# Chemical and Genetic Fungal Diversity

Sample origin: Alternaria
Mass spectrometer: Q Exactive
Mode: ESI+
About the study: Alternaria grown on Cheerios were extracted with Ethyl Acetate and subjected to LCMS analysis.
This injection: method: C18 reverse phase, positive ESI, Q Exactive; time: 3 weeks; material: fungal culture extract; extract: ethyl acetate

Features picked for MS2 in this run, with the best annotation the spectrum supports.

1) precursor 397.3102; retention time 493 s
69.0700   47 <C5H9+>, 81.0699   22 <C6H9+>, 95.0856   15 <C7H11+>, 97.0648   11 <C6H9O+>, 99.0805   13 <C6H11O+>, 105.0700   12 <C8H9+>, 107.0856   12 <C8H11+>, 109.1012   19 <C8H13+>, 119.0855   12 <C9H11+>, 121.1012   13, 133.1012   14 <C10H13+>, 135.1168   19 <C10H15+>, 143.0856   12 <C11H11+>, 145.1012   34 <C11H13+>, 147.1169   60 <C11H15+>, 149.1325   25 <C11H17+>, 157.1012   14 <C12H13+>, 159.1168   21 <C12H15+>, 161.1325   34 <C12H17+>, 171.1168   13 <C13H15+>, 175.1482   12 <C13H19+>, 213.1638   12 <C16H21+>, 215.1795   19 <C16H23+>, 253.1951   74 <C19H25+>, 271.2057   12 <C19H27O+>, 283.2420   31 <C21H31+>, 379.2991   34 <C27H39O+>, 397.3099   100 <C27H41O2+ (precursor)>
Annotation: Composition C27H41O2+; not identified further. Confidence 1.00.

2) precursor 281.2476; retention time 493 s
55.0546   34 <C4H7+>, 57.0702   43 <C4H9+>, 67.0544   27 <C5H7+>, 69.0700   98 <C5H9+>, 71.0856   30 <C5H11+>, 81.0699   57 <C6H9+>, 83.0855   100 <C6H11+>, 93.0699   19 <C7H9+>, 95.0855   60 <C7H11+>, 97.0649   18 <C6H9O+>, 97.1012   100 <C7H13+>, 100.0758   17, 107.0855   21 <C8H11+>, 109.1012   43 <C8H13+>, 111.1169   49 <C8H15+>, 121.1012   29, 123.1168   26 <C9H15+>, 125.1325   17 <C9H17+>, 133.1013   20 <C10H13+>, 135.1169   36 <C10H15+>, 147.1168   21 <C11H15+>, 149.1326   29 <C11H17+>, 161.1325   17, 163.1482   20 <C12H19+>, 245.2265   49 <C18H29+>, 247.2421   35, 263.2370   35 <C18H31O+>, 265.2527   34
Annotation: Composition C18H33O2+; not identified further. Class: Fatty Acyls. Confidence 1.00.

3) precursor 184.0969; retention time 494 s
72.0808   2 <C4H10N+>, 81.0699   1, 83.0491   1 <C5H7O+>, 93.0699   2 <C7H9+>, 97.0648   3 <C6H9O+>, 111.0805   2 <C7H11O+>, 114.9564   2, 115.9641   1, 116.9719   2, 117.9798   3, 121.0648   3 <C8H9O+>, 121.1011   1, 124.0759   2 <C7H10NO+>, 125.0238   1, 125.0598   25 <C7H9O2+>, 126.0632   1, 132.9669   1, 139.0754   35 <C8H11O2+>, 140.0789   2, 141.9835   2, 142.0499   5 <C6H8NO3+>, 142.0863   4 <C7H12NO2+>, 157.0861   5 <C8H13O3+>, 161.9694   1, 166.0863   9 <C9H12NO2+>, 167.0703   22 <C9H11O3+>, 168.0737   1, 184.0969   100 <C9H14NO3+ (precursor)>
Annotation: Likely formula C9H13NO3 ([M+H]+, ion C9H14NO3+). Confidence 0.92.
Structure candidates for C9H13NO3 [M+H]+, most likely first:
- 3-Aipta, CC(=O)C1=C(O)C(C(C)C)NC1=O 15%
- none of these 85%

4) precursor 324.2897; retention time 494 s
55.0546   2, 57.0702   3, 62.0603   100 <C2H8NO+>, 67.0544   7 <C5H7+>, 69.0700   6 <C5H9+>, 71.0856   2, 81.0700   11 <C6H9+>, 83.0856   5 <C6H11+>, 93.0700   3, 95.0856   10 <C7H11+>, 97.1013   4, 107.0857   3, 109.1013   6 <C8H13+>, 111.1169   2, 119.0855   2, 121.1012   3, 123.1169   3, 133.1013   2, 135.1171   2, 147.1169   2, 149.1326   2, 161.1324   2, 245.2269   2, 263.2378   2, 282.2788   3, 306.2795   4 <C20H36NO+>, 307.2616   4, 324.2897   19 <C20H38NO2+ (precursor)>
Annotation: [M+H]+ of NAE 18:2, C20H37NO2. Confidence 0.97.

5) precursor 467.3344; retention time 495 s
62.0603   1, 81.0700   1, 85.0648   1, 102.0914   1, 295.1879   21 <C15H28NaO4+>, 296.1914   2, 311.2945   4 <C20H39O2+>, 328.3211   1, 368.3520   6, 467.3341   100 <C25H48NaO6+ (precursor)>
Annotation: Likely formula C25H48O6 ([M+Na]+, ion C25H48NaO6+). Confidence 0.96.
Structure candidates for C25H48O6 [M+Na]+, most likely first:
- CCCCCCCCCC(=O)OCC(CO)(CO)COC(=O)CCCCCCCCC 22%
- none of these 78%

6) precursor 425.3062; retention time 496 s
57.0702   18 <C4H9+>, 69.0700   100 <C5H9+>, 81.0699   19 <C6H9+>, 83.0855   35 <C6H11+>, 93.0700   10 <C7H9+>, 95.0855   21 <C7H11+>, 97.0648   8 <C6H9O+>, 107.0855   16 <C8H11+>, 109.1012   15 <C8H13+>, 119.0855   9 <C9H11+>, 121.0648   10 <C8H9O+>, 121.1012   10, 123.1168   15 <C9H15+>, 125.1325   12 <C9H17+>, 133.1013   10 <C10H13+>, 145.1013   11 <C11H13+>, 146.0093   13, 189.0911   44 <C12H13O2+>, 203.1069   8 <C13H15O2+>, 213.1275   9 <C15H17O+>, 231.1380   17 <C15H19O2+>, 265.1591   9 <C19H21O+>, 283.1693   22 <C19H23O2+>, 301.1794   14 <C19H25O3+>, 379.3001   10 <C27H39O+>, 407.2942   47 <C28H39O2+>, 408.2965   12, 425.3047   95 <C28H41O3+ (precursor)>
Annotation: Composition C28H41O3+; not identified further. Confidence 1.00.

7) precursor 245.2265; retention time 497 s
57.0702   5 <C4H9+>, 67.0544   6 <C5H7+>, 69.0700   4 <C5H9+>, 79.0543   4 <C6H7+>, 81.0699   12 <C6H9+>, 83.0856   3 <C6H11+>, 91.0542   6 <C7H7+>, 93.0698   7 <C7H9+>, 95.0856   14 <C7H11+>, 97.1012   3 <C7H13+>, 105.0700   8 <C8H9+>, 107.0856   8 <C8H11+>, 109.1013   8 <C8H13+>, 119.0856   13 <C9H11+>, 121.1012   14, 123.1169   5 <C9H15+>, 125.0963   3, 133.1013   18 <C10H13+>, 135.1169   10 <C10H15+>, 137.1325   3 <C10H17+>, 147.1169   17 <C11H15+>, 149.1326   10 <C11H17+>, 161.1325   18 <C12H17+>, 163.1481   12 <C12H19+>, 175.1482   14 <C13H19+>, 189.1639   8 <C14H21+>, 203.1798   4 <C15H23+>, 245.2264   100 <C18H29+ (precursor)>
Annotation: Composition C18H29+; not identified further. Confidence 1.00.

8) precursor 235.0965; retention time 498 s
57.0702   9 <C4H9+>, 81.0700   3, 91.0541   3, 93.0700   3, 95.0855   4 <C7H11+>, 105.0701   3, 119.0857   3, 121.1014   3, 129.0700   3, 151.0393   3, 157.0646   3, 161.0599   3, 161.0961   16 <C11H13O+>, 174.0677   8, 175.0754   26 <C11H11O2+>, 175.1104   3, 175.1479   3, 179.0842   3, 179.1067   14 <C11H15O2+>, 185.0598   14 <C12H9O2+>, 189.0911   30 <C12H13O2+>, 190.0954   3, 191.0703   48 <C11H11O3+>, 192.0738   3, 194.0820   4, 217.0858   89 <C13H13O3+>, 218.0894   6, 235.0955   100 <C13H15O4+ (precursor)>
Annotation: Likely formula C13H14O4 ([M+H]+, ion C13H15O4+). Confidence 0.84.

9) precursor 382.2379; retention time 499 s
72.0809   32 <C4H10N+>, 81.0699   16 <C6H9+>, 91.0542   17 <C7H7+>, 95.0855   10 <C7H11+>, 105.0699   8 <C8H9+>, 107.0856   9 <C8H11+>, 118.0863   27 <C5H12NO2+>, 121.1012   7, 126.0550   7 <C6H8NO2+>, 138.0550   10 <C7H8NO2+>, 145.1012   9 <C11H13+>, 149.1325   6 <C11H17+>, 152.0707   6 <C8H10NO2+>, 159.1168   6 <C12H15+>, 161.1326   8 <C12H17+>, 177.1638   11 <C13H21+>, 178.0863   100 <C10H12NO2+>, 179.0899   6, 199.1483   7 <C15H19+>, 201.1639   14 <C15H21+>, 239.1794   11 <C18H23+>, 270.1490   7 <C17H20NO2+>, 296.1646   8 <C19H22NO2+>, 302.1748   7 <C18H24NO3+>, 314.1751   14 <C19H24NO3+>, 338.2113   9 <C22H28NO2+>, 364.2272   9 <C24H30NO2+>, 382.2376   88 <C24H32NO3+ (precursor)>
Annotation: Composition C24H32NO3+; not identified further. Confidence 0.94.
Structure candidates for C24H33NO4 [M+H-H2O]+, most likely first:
- CC=CC=CC1C=CC2CC(C)CCC2C1(C)C(O)=C1C(=O)C(CO)N(C)C1=O 11%
- Altersetin, CC=CC=CC1C=CC2CC(C)CCC2C1(C)C(O)=C1C(=O)NC(C(C)O)C1=O 8%
- none of these 81%

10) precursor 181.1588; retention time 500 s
55.0546   23 <C4H7+>, 67.0544   15 <C5H7+>, 69.0700   17 <C5H9+>, 71.0492   7 <C4H7O+>, 79.0542   9 <C6H7+>, 81.0699   43 <C6H9+>, 83.0855   41 <C6H11+>, 85.0648   11 <C5H9O+>, 93.0699   21 <C7H9+>, 95.0855   31 <C7H11+>, 97.0648   23 <C6H9O+>, 97.1012   29 <C7H13+>, 107.0855   33 <C8H11+>, 109.1012   8 <C8H13+>, 111.0804   20 <C7H11O+>, 116.9719   54, 121.1012   41, 123.1168   6 <C9H15+>, 125.0962   7 <C8H13O+>, 135.1169   9 <C10H15+>, 139.0754   6, 139.9879   62, 140.0340   6, 163.0753   11, 163.1481   100 <C12H19+>, 164.0698   7, 164.1515   9, 181.1587   88 <C12H21O+ (precursor)>
Annotation: Composition C12H21O+; not identified further. Confidence 1.00.

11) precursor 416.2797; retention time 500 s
58.0655   30 <C3H8N+>, 69.0700   18 <C5H9+>, 95.0856   10 <C7H11+>, 107.0855   11 <C8H11+>, 109.1013   13 <C8H13+>, 119.0856   22 <C9H11+>, 121.1012   16, 133.1013   10 <C10H13+>, 134.0964   15 <C9H12N+>, 147.1168   16 <C11H15+>, 156.1019   23 <C8H14NO2+>, 157.1013   22 <C12H13+>, 159.1170   16 <C12H15+>, 161.1325   13 <C12H17+>, 168.1020   22 <C9H14NO2+>, 200.0919   79 <C9H14NO4+>, 214.1077   10 <C10H16NO4+>, 253.1951   55 <C19H25+>, 254.1985   15, 271.2058   100 <C19H27O+>, 272.2092   29, 312.1705   13, 326.2114   11 <C21H28NO2+>, 344.2217   13 <C21H30NO3+>, 380.2588   17 <C25H34NO2+>, 398.2690   86 <C25H36NO3+>, 399.2720   14, 416.2794   12 <C25H38NO4+ (precursor)>
Annotation: Likely formula C25H37NO4 ([M+H]+, ion C25H38NO4+). Confidence 0.98.
Structure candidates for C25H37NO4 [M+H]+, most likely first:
- CC1CC(C)C2C(C=CC(C3(C)OC3C)C2C(=O)C2=C(O)C(C(C)C)N(C)C2=O)C1 35%
- none of these 65%

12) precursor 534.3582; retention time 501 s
55.0546   10 <C4H7+>, 69.0700   8 <C5H9+>, 81.0700   7 <C6H9+>, 95.0855   9 <C7H11+>, 97.1012   24 <C7H13+>, 107.0491   100 <C7H7O+>, 107.0855   8 <C8H11+>, 109.1012   14 <C8H13+>, 119.0856   9 <C9H11+>, 121.1012   9, 133.0649   13 <C9H9O+>, 133.1013   8 <C10H13+>, 135.1169   7 <C10H15+>, 157.1012   8 <C12H13+>, 161.1325   10 <C12H17+>, 168.1019   67 <C9H14NO2+>, 173.1324   9 <C13H17+>, 187.1481   13 <C14H19+>, 201.1638   10 <C15H21+>, 213.1638   17 <C16H21+>, 218.0812   7 <C12H12NO3+>, 227.1794   13 <C17H23+>, 236.0917   9 <C12H14NO4+>, 283.2420   43 <C21H31+>, 307.2420   15 <C23H31+>, 367.2627   11 <C25H35O2+>, 516.3472   13 <C34H46NO3+>, 534.3592   13 <C34H48NO4+ (precursor)>
Annotation: The ion is best explained as C34H48NO4+.

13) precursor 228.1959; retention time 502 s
55.0546   15 <C4H7+>, 67.0544   25 <C5H7+>, 69.0700   20 <C5H9+>, 81.0699   42 <C6H9+>, 83.0855   45 <C6H11+>, 85.0648   7 <C5H9O+>, 93.0699   12 <C7H9+>, 95.0856   100 <C7H11+>, 97.0649   10 <C6H9O+>, 97.1012   34 <C7H13+>, 107.0855   8 <C8H11+>, 109.1012   69 <C8H13+>, 111.0805   13 <C7H11O+>, 111.1169   6 <C8H15+>, 119.0856   16 <C9H11+>, 121.1012   7, 123.1168   9 <C9H15+>, 133.1013   19 <C10H13+>, 135.1169   8 <C10H15+>, 137.0962   10, 147.1169   12 <C11H15+>, 149.1326   7 <C11H17+>, 151.1482   14 <C11H19+>, 163.9649   11, 175.1482   81 <C13H19+>, 193.1589   42 <C13H21O+>, 211.1694   15 <C13H23O2+>, 228.1960   23 <C13H26NO2+ (precursor)>
Annotation: Composition C13H26NO2+; not identified further. Confidence 1.00.

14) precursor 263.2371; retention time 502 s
57.0702   6 <C4H9+>, 67.0544   24 <C5H7+>, 69.0700   7 <C5H9+>, 79.0542   5 <C6H7+>, 81.0699   43 <C6H9+>, 83.0855   9 <C6H11+>, 93.0699   10 <C7H9+>, 95.0855   46 <C7H11+>, 97.1012   6 <C7H13+>, 105.0700   5 <C8H9+>, 107.0856   9 <C8H11+>, 109.1012   32 <C8H13+>, 119.0855   8 <C9H11+>, 121.1012   14, 123.1168   18 <C9H15+>, 133.1013   12 <C10H13+>, 135.1168   10 <C10H15+>, 137.1325   9 <C10H17+>, 147.1169   10 <C11H15+>, 149.1326   10 <C11H17+>, 151.1482   5 <C11H19+>, 161.1325   11 <C12H17+>, 163.1482   9 <C12H19+>, 165.1638   6 <C12H21+>, 175.1481   8 <C13H19+>, 189.1640   5 <C14H21+>, 245.2264   41 <C18H29+>, 263.2370   100 <C18H31O+ (precursor)>
Annotation: Composition C18H31O+; not identified further. Class: Fatty Acyls. Confidence 1.00.

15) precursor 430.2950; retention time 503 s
105.0699   4 <C8H9+>, 119.0856   4 <C9H11+>, 161.1325   10 <C12H17+>, 163.1483   6 <C12H19+>, 170.1176   30 <C9H16NO2+ (piece *c1c(O)c(C(C)CC)n(C)c1O)>, 182.1177   27 <C10H16NO2+>, 196.0967   8 <C10H14NO3+ (piece *C(=O)c1c(O)c(C(C)CC)n(C)c1O)>, 196.1335   6 <C11H18NO2+>, 213.1639   6 <C16H21+>, 214.1075   100 <C10H16NO4+>, 215.1109   6, 217.1951   5 <C16H25+>, 224.1645   4 <C13H22NO2+>, 225.1639   6 <C17H21+>, 231.1746   4 <C16H23O+>, 243.1744   4 <C17H23O+>, 261.1851   4 <C17H25O2+ (piece *C(=O)C1C2C(C)CC(C)CC2C=CC1C1(C)OC1C)>, 316.2266   8 <C20H30NO2+>, 340.2270   12 <C22H30NO2+>, 355.2136   4, 358.2376   14 <C22H32NO3+ (piece *C1C=CC2CC(C)CC(C)C2C1C(=O)c1c(O)c(C(C)CC)n(C)c1O)>, 384.2902   5 <C25H38NO2+>, 388.2849   6 <C24H38NO3+>, 394.2740   19 <C26H36NO2+>, 395.2780   3, 412.2846   92 <C26H38NO3+>, 413.2879   16, 430.2948   15 <C26H40NO4+ (precursor)>
Annotation: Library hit: CCC(C)c1c(O)c(C(=O)C2C3C(C)CC(C)CC3C=CC2C2(C)OC2C)c(O)n1C; C26H39NO4; [M+H]+.

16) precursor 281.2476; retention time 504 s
55.0546   30 <C4H7+>, 57.0702   42 <C4H9+>, 67.0544   38 <C5H7+>, 69.0700   97 <C5H9+>, 71.0856   25 <C5H11+>, 81.0699   69 <C6H9+>, 83.0855   100 <C6H11+>, 93.0699   19 <C7H9+>, 95.0856   74 <C7H11+>, 97.1012   94 <C7H13+>, 107.0855   22 <C8H11+>, 109.1013   47 <C8H13+>, 111.1169   45 <C8H15+>, 119.0856   19 <C9H11+>, 121.1012   27, 123.1168   29 <C9H15+>, 125.1325   17 <C9H17+>, 133.1013   26 <C10H13+>, 135.1169   29 <C10H15+>, 147.1168   25 <C11H15+>, 149.1325   25 <C11H17+>, 161.1325   21, 163.1480   17 <C12H19+>, 175.1483   27, 245.2264   54 <C18H29+>, 247.2421   19, 263.2369   40 <C18H31O+>, 265.2526   16
Annotation: Composition C18H33O2+; not identified further. Class: Fatty Acyls. Confidence 1.00.

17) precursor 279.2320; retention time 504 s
55.0545   6 <C4H7+>, 67.0544   69 <C5H7+>, 69.0700   10 <C5H9+>, 79.0542   6 <C6H7+>, 81.0699   97 <C6H9+>, 83.0855   9 <C6H11+>, 93.0700   10 <C7H9+>, 95.0856   100 <C7H11+>, 97.1013   6 <C7H13+>, 107.0855   11 <C8H11+>, 109.1012   47 <C8H13+>, 121.1012   11, 123.1168   32 <C9H15+>, 131.0856   6 <C10H11+>, 135.1168   10 <C10H15+>, 137.1326   20 <C10H17+>, 147.1168   6 <C11H15+>, 149.1324   8 <C11H17+>, 151.1482   8 <C11H19+>, 159.1169   6, 173.1326   11, 187.1482   6, 195.1381   5 <C12H19O2+>, 209.1536   8 <C13H21O2+>, 223.1695   5 <C14H23O2+>, 243.2109   5 <C18H27+>, 261.2214   7 <C18H29O+>, 279.2320   54 <C18H31O2+ (precursor)>
Annotation: Composition C18H31O2+; not identified further. Class: Fatty Acyls. Confidence 1.00.

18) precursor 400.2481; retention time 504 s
79.0543   8 <C6H7+>, 81.0699   11 <C6H9+>, 84.0444   13 <C4H6NO+>, 93.0699   8 <C7H9+>, 95.0855   9 <C7H11+>, 105.0699   24 <C8H9+>, 107.0856   17 <C8H11+>, 109.1012   7 <C8H13+>, 119.0856   8 <C9H11+>, 121.1012   7, 131.0857   7 <C10H11+>, 133.1012   7 <C10H13+>, 145.1012   30 <C11H13+>, 152.0342   10 <C7H6NO3+>, 152.0705   7 <C8H10NO2+>, 159.1168   13 <C12H15+>, 163.1482   7 <C12H19+>, 178.0863   16 <C10H12NO2+>, 182.0812   8 <C9H12NO3+>, 188.0554   11, 196.0969   37 <C10H14NO3+>, 200.0919   8, 201.1638   100 <C15H21+>, 202.1672   10, 229.1952   8, 332.1855   7 <C19H26NO4+>, 382.2362   19, 400.2470   38 <C24H34NO4+ (precursor)>
Annotation: [M+H]+ of C24H33NO4. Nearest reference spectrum Altersetin, CC=CC=CC1C=CC2CC(C)CCC2C1(C)C(O)=C1C(=O)C(C(C)O)N=C1O; the fit is partial, so an isomer is as likely. The spectrum does not separate it from CC=CC=CC1C=CC2CC(C)CCC2C1(C)C(=O)c1c(O)[nH]c(C(C)O)c1O. Belongs to Organoheterocyclic compounds > Pyrrolines.

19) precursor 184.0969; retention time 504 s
72.0808   2 <C4H10N+>, 83.0492   2 <C5H7O+>, 97.0648   3 <C6H9O+>, 111.0805   2 <C7H11O+>, 114.9563   5, 115.9641   3, 116.9719   4, 117.9798   5, 121.0649   3 <C8H9O+>, 124.0758   2 <C7H10NO+>, 125.0237   1, 125.0598   26 <C7H9O2+>, 126.0632   1, 132.9669   3, 139.0754   36 <C8H11O2+>, 139.9879   2, 140.0788   2, 140.9958   2, 141.9835   5, 142.0500   5 <C6H8NO3+>, 142.0863   3 <C7H12NO2+>, 142.9922   2, 157.0860   5 <C8H13O3+>, 161.9696   3, 166.0863   10 <C9H12NO2+>, 167.0703   22 <C9H11O3+>, 168.0739   1, 184.0969   100 <C9H14NO3+ (precursor)>
Annotation: Composition C9H14NO3+; not identified further. Confidence 0.99.
Structure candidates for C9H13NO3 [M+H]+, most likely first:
- 3-Aipta, CC(=O)C1=C(O)C(C(C)C)NC1=O 10%
- none of these 90%

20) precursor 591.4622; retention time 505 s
67.0544   67 <C5H7+>, 69.0700   34 <C5H9+>, 71.0856   37, 81.0699   97 <C6H9+>, 83.0855   37 <C6H11+>, 93.0699   42 <C7H9+>, 95.0855   100 <C7H11+>, 97.1012   46 <C7H13+>, 99.0805   31 <C6H11O+>, 105.0699   28 <C8H9+>, 107.0855   45 <C8H11+>, 109.1012   56 <C8H13+>, 119.0856   32 <C9H11+>, 121.1012   44, 123.1168   32 <C9H15+>, 125.0961   34, 133.1013   29 <C10H13+>, 135.1169   31 <C10H15+>, 147.1169   28 <C11H15+>, 149.1325   25 <C11H17+>, 161.1324   26 <C12H17+>, 277.2163   34 <C18H29O2+>, 279.2320   33 <C18H31O2+>, 293.2117   24 <C18H29O3+>, 401.3415   32, 555.4408   25 <C36H59O4+>, 573.4500   39 <C36H61O5+>, 591.4600   28 <C36H63O6+ (precursor)>
Annotation: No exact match. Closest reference: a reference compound, CC(=O)OC(C)(C)C1CCC(C)(C2CCC3(C)C2CCC2C4(C)CCC(O)C(C)(C)C4CCC23C)O1 ([M+H]+ 503.4095), shifted by +88.0524 (+C4H8O2). 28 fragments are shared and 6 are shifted. That gives C36H62O6 ([M+H]+). The formula is firmer than the structure.
